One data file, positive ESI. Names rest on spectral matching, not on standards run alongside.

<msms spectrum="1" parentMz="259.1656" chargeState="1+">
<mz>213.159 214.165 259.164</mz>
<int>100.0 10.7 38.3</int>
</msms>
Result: Likely formula C12H22N2O4 ([M+H]+, ion C12H23N2O4+). Class: Carboxylic acids and derivatives. Retention time: 255 s.
Peak formulas, by exact mass: 259.164 C12H23N2O4+ (precursor); 213.159 C11H21N2O2+ (loss of CH2O2)
Candidates for C12H22N2O4 [M+H]+, with the chance of each: CC(C)CC(=NO)C(=O)NC(CC(C)C)C(=O)O 36%; something else 64%

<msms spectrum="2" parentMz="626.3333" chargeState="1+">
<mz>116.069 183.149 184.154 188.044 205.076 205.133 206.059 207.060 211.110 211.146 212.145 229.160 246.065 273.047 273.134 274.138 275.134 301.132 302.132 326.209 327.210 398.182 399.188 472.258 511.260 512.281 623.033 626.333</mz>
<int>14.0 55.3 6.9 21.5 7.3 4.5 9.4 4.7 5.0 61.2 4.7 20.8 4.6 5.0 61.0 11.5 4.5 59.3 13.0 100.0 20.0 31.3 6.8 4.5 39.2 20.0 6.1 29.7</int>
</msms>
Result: Likely formula C31H43N7O7 ([M+H]+, ion C31H44N7O7+). Class: Carboxylic acids and derivatives. Retention time: 265 s.
Peak formulas, by exact mass: 626.333 C31H44N7O7+ (precursor); 275.134 C10H19N4O5+; 246.065 C15H8N3O+; 229.160 C16H21O+; 206.059 C14H8NO+; 205.133 C12H17N2O+; 205.076 C14H9N2+; 183.149 C10H19N2O+

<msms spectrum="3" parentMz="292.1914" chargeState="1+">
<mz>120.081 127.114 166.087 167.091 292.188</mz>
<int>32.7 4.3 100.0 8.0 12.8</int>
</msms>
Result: C17H25NO3, [M+H]+: Phe-C8:0 or an isomer (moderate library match). CCCCCCCC(=O)NC(Cc1ccccc1)C(=O)O. Retention time: 303 s.
Peak formulas, by exact mass: 292.188 C17H26NO3+ (precursor); 166.087 C9H12NO2+; 120.081 C8H10N+

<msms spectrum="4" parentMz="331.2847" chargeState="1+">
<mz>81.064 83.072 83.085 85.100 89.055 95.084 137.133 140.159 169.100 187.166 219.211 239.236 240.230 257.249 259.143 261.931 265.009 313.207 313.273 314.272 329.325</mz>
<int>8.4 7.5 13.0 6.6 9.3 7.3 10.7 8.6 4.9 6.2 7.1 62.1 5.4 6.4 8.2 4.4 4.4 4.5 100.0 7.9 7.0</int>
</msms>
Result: Level 3: C19H38O4 | [M+H]+ | MG 16:0 or isomer. The spectrum gives chain length, not branching or attachment site. Compound class: monoacylglycerol. Retention time: 429 s.
Peak formulas, by exact mass: 313.273 C19H37O3+ (loss of H2O); 257.249 C16H33O2+ (loss of C3H6O2); 239.236 C16H31O+ (loss of C3H8O3); 137.133 C10H17+; 95.084 C7H11+; 85.100 C6H13+; 83.085 C6H11+

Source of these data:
Organism or sample type: Staphylococcus hominis
Acquired on: maXis
Run details: extract: methanol; setting: healthy human skin isolate; material: bacterial culture supernatant extract; medium: Tryptic Soy Broth
Study: Staphylococcus healthy skin isolates
Repository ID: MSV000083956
